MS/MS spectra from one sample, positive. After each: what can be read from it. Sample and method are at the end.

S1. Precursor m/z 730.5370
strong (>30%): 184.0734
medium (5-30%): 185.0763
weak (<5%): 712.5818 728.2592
Fragments are those of a phosphatidylcholine. Mass fits PC 32:2, C40H76NO8P, as [M+H]+. Only the total of carbons and double bonds is known. Retention 5.9 min.
Annotated peaks: 184.0734: C5H15NO4P+

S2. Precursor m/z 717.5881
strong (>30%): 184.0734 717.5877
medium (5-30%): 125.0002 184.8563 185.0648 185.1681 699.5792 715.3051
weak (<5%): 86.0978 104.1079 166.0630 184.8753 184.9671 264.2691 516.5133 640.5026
Level 3: SM 35:1;O2 | C40H81N2O6P | [M+H]+. Retention 6.1 min.
Annotated peaks: 86.0978: C5H12N+ | 125.0002: C2H6O4P+ | 184.0734: C5H15NO4P+ | 699.5792: C40H80N2O5P+ | 717.5877: C40H82N2O6P+ precursor

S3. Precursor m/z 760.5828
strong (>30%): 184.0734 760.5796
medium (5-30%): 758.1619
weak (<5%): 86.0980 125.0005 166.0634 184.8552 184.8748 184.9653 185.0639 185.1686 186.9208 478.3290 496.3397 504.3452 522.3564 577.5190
[M+H]+ of PC 34:1, C42H82NO8P (rule-based lipid annotation). Retention 6.5 min.
Annotated peaks: 125.0005: C2H6O4P+ | 184.0734: C5H15NO4P+ | 478.3290: C24H49NO6P+ | 496.3397: C24H51NO7P+ | 504.3452: C26H51NO6P+ | 522.3564: C26H53NO7P+ | 577.5190: C37H69O4+ | 760.5796: C42H83NO8P+ precursor

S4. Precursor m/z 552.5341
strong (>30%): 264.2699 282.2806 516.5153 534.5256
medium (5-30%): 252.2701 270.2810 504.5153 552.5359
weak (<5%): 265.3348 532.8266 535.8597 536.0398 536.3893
Lipid: Cer 18:1;O2/17:0 (C35H69NO3, [M+H]+). Retention 7.0 min.
Annotated peaks: 252.2701: C17H34N+ | 264.2699: C18H34N+ | 270.2810: C17H36NO+ | 282.2806: C18H36NO+ | 504.5153: C34H66NO+ | 516.5153: C35H66NO+ | 534.5256: C35H68NO2+ | 552.5359: C35H70NO3+ precursor

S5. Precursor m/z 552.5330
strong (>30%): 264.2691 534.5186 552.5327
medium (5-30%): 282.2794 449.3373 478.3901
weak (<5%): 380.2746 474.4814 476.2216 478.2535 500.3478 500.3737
Cer 18:1;O2/17:0, C35H69NO3, [M+H]+; ceramide by its class-specific fragments. Retention 7.7 min.
Annotated peaks: 264.2691: C18H34N+ | 282.2794: C18H36NO+ | 552.5327: C35H70NO3+ precursor

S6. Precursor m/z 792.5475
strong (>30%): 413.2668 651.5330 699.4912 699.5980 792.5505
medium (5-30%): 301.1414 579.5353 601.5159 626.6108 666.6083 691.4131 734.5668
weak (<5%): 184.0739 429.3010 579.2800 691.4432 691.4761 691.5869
Fragments are those of a phosphatidylethanolamine. Mass fits PE 40:6, C45H78NO8P, as [M+H]+. Only the total of carbons and double bonds is known. Retention 9.1 min.
Annotated peaks: 301.1414: C11H26O7P+ | 579.5353: C37H71O4+ | 699.5980: C45H79O5+ | 792.5505: C45H79NO8P+ precursor

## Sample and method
Sample origin: Mus musculus
Material: retinal tissue
Sex: male
Genotype: ABCA1/ABCG1 double knockout, RPE specific (Tyrosinase Cre)
Time: 1 year old
Method: QTOF positive mode
Project: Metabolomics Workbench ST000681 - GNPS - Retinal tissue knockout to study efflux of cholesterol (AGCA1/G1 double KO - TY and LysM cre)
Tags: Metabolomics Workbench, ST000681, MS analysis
